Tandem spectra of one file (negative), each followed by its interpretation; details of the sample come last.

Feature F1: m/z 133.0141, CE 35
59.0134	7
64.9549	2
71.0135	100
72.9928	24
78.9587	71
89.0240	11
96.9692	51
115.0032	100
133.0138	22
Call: The ion is C4H5O5-. Estimated probability 1.00. Observed at 379 s.
Peaks: 133.0138 = C4H5O5- (precursor) | 115.0032 = C4H3O4- (loss of H2O) | 89.0240 = C3H5O3- (loss of CO2) | 72.9928 = C2HO3- (loss of C2H4O2) | 71.0135 = C3H3O2- (loss of CH2O3) | 59.0134 = C2H3O2- (loss of C2H2O3)

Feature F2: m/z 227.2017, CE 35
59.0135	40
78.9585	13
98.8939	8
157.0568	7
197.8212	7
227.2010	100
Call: The ion is C14H27O2-. Estimated probability 1.00. Observed at 380 s.
Peaks: 227.2010 = C14H27O2- (precursor) | 59.0135 = C2H3O2-

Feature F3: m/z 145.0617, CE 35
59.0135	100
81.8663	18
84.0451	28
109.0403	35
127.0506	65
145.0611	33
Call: Ion C5H9N2O3-, likely [M-H]- of C5H10N2O3; structure open. Estimated probability 0.96. Observed at 382 s.
Structure candidates for C5H10N2O3 [M-H]-, most likely first: Glutamine, NC(=O)CCC(N)C(=O)O (14%) | something else (86%)
Peaks: 145.0611 = C5H9N2O3- (precursor) | 127.0506 = C5H7N2O2- (loss of H2O) | 109.0403 = C5H5N2O- (loss of 2 H2O) | 84.0451 = C4H6NO- (loss of CH3NO2) | 59.0135 = C2H3O2- (loss of C3H6N2O)

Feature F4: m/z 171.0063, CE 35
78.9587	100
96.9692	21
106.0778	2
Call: The ion is C3H8O6P-. Estimated probability 1.00. Observed at 382 s.
Peaks: 96.9692 = H2O4P- (loss of C3H6O2) | 78.9587 = O3P- (loss of C3H8O3)

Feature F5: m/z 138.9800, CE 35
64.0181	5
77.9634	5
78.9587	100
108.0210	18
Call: The ion is C2H4O5P-. Estimated probability 1.00. Observed at 382 s.
Peaks: 78.9587 = O3P- (loss of C2H4O2)

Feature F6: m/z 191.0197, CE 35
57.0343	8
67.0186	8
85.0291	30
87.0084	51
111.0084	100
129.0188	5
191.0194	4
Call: [M-H]-, C6H8O7, O=C(O)CC(O)(CC(=O)O)C(=O)O, Citric acid [level 2]. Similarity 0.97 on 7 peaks. Observed at 383 s.
Peaks: 191.0194 = C6H7O7- (precursor) | 129.0188 = C5H5O4- (loss of CH2O3) | 111.0084 = C5H3O3- (loss of CH4O4) | 87.0084 = C3H3O3- | 85.0291 = C4H5O2- | 67.0186 = C4H3O- | 57.0343 = C3H5O-

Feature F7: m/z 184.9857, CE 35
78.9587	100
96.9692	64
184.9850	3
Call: The ion is C3H6O7P-. Estimated probability 1.00. Observed at 383 s.
Peaks: 184.9850 = C3H6O7P- (precursor) | 96.9692 = H2O4P- (loss of C3H4O3) | 78.9587 = O3P-

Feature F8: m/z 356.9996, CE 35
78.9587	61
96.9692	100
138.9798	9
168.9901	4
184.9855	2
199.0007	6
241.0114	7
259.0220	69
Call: The ion is C6H15O13P2-. Estimated probability 0.99. Observed at 383 s.
Peaks: 259.0220 = C6H12O9P- (loss of H3PO4) | 199.0007 = C4H8O7P- | 168.9901 = C3H6O6P- | 138.9798 = C2H4O5P- | 96.9692 = H2O4P- | 78.9587 = O3P-

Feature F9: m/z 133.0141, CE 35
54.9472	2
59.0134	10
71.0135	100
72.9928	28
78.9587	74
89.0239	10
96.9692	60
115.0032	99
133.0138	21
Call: The ion is C4H5O5-. Estimated probability 1.00. Observed at 385 s.
Peaks: 133.0138 = C4H5O5- (precursor) | 115.0032 = C4H3O4- (loss of H2O) | 89.0239 = C3H5O3- (loss of CO2) | 72.9928 = C2HO3- (loss of C2H4O2) | 71.0135 = C3H3O2- (loss of CH2O3) | 59.0134 = C2H3O2- (loss of C2H2O3)

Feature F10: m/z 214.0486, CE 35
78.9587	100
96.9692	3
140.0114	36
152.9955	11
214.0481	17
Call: The ion is C5H13NO6P-. Class: Glycerophospholipids. Estimated probability 1.00. Observed at 386 s.
Peaks: 214.0481 = C5H13NO6P- (precursor) | 152.9955 = C3H6O5P- (loss of C2H7NO) | 140.0114 = C2H7NO4P- (loss of C3H6O2) | 78.9587 = O3P-

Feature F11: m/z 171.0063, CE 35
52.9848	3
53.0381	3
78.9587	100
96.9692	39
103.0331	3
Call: The ion is C3H8O6P-. Estimated probability 1.00. Observed at 387 s.
Peaks: 96.9692 = H2O4P- (loss of C3H6O2) | 78.9587 = O3P- (loss of C3H8O3)

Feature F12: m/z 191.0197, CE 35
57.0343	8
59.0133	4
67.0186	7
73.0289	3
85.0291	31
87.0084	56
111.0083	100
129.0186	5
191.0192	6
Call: Putatively Citric acid (C6H8O7, [M-H]-): O=C(O)CC(O)(CC(=O)O)C(=O)O. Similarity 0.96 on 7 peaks. Observed at 388 s.
Peaks: 191.0192 = C6H7O7- (precursor) | 129.0186 = C5H5O4- (loss of CH2O3) | 111.0083 = C5H3O3- (loss of CH4O4) | 87.0084 = C3H3O3- | 85.0291 = C4H5O2- | 67.0186 = C4H3O- | 59.0133 = C2H3O2- acetate or sugar cross-ring ion | 57.0343 = C3H5O-

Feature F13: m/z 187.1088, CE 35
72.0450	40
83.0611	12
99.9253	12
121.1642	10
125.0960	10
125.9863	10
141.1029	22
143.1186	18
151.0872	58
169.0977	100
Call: The ion is C8H15N2O3-. Estimated probability 1.00. Observed at 389 s.
Peaks: 169.0977 = C8H13N2O2- (loss of H2O) | 151.0872 = C8H11N2O- (loss of 2 H2O) | 143.1186 = C7H15N2O- (loss of CO2) | 141.1029 = C7H13N2O- (loss of CH2O2) | 83.0611 = C4H7N2- | 72.0450 = C3H6NO-

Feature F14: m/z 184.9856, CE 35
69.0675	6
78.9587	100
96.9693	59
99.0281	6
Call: The ion is C3H6O7P-. Estimated probability 1.00. Observed at 389 s.
Peaks: 96.9693 = H2O4P- (loss of C3H4O3) | 78.9587 = O3P-

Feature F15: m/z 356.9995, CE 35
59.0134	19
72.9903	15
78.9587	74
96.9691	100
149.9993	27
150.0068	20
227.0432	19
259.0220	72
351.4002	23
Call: The ion is C6H15O13P2-. Estimated probability 0.99. Observed at 390 s.
Peaks: 259.0220 = C6H12O9P- (loss of H3PO4) | 96.9691 = H2O4P- | 78.9587 = O3P- | 59.0134 = C2H3O2-

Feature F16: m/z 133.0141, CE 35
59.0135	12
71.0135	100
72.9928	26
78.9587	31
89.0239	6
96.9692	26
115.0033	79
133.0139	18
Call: C4H6O5, seen as [M-H]-. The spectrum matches Malic acid, O=C(O)CC(O)C(=O)O (MSI level 2). (Organic acids and derivatives / Hydroxy acids and derivatives). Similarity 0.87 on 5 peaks. Observed at 390 s.
Peaks: 133.0139 = C4H5O5- (precursor) | 115.0033 = C4H3O4- (loss of H2O) | 89.0239 = C3H5O3- (loss of CO2) | 72.9928 = C2HO3- (loss of C2H4O2) | 71.0135 = C3H3O2- (loss of CH2O3) | 59.0135 = C2H3O2- acetate or sugar cross-ring ion

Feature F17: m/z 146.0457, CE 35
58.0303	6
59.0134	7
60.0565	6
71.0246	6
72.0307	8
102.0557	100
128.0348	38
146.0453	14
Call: C5H9NO4, seen as [M-H]-; assigned to glutamic acid, NC(CCC(=O)O)C(=O)O. Class: Carboxylic acids and derivatives. Estimated probability 0.94. Observed at 390 s.
Structure candidates for C5H9NO4 [M-H]-, most likely first: glutamic acid, NC(CCC(=O)O)C(=O)O (94%) | something else (6%)
Peaks: 146.0453 = C5H8NO4- (precursor) | 128.0348 = C5H6NO3- (loss of H2O) | 102.0557 = C4H8NO2- (loss of CO2) | 59.0134 = C2H3O2- acetate or sugar cross-ring ion | 58.0303 = C2H4NO- (loss of C3H4O3)

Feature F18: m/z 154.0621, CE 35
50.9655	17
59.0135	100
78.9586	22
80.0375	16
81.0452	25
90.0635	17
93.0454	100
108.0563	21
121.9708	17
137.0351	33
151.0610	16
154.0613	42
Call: The ion is C6H8N3O2-. Class: Carboxylic acids and derivatives. Estimated probability 1.00. Observed at 391 s.
Peaks: 154.0613 = C6H8N3O2- (precursor) | 137.0351 = C6H5N2O2- (loss of NH3) | 108.0563 = C5H6N3- (loss of CH2O2) | 93.0454 = C5H5N2- (loss of CH3NO2) | 81.0452 = C4H5N2- (loss of C2H3NO2) | 80.0375 = C4H4N2-• | 59.0135 = C2H3O2- (loss of C4H5N3)

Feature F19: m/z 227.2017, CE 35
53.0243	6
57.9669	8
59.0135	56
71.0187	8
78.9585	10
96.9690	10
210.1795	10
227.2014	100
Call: The ion is C14H27O2-. Estimated probability 1.00. Observed at 391 s.
Peaks: 227.2014 = C14H27O2- (precursor) | 59.0135 = C2H3O2-

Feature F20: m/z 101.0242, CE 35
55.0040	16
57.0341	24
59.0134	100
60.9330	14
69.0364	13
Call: The ion is C4H5O3-. Estimated probability 0.95. Observed at 391 s.
Peaks: 59.0134 = C2H3O2- (loss of C2H2O) | 57.0341 = C3H5O- (loss of CO2)

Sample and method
Organism: Vibrio cholerae
Mass spectrometer: Thermo Fusion Orbitrap
Material: bacterial cells
Method: hilic neg
Strain: N16961 background
This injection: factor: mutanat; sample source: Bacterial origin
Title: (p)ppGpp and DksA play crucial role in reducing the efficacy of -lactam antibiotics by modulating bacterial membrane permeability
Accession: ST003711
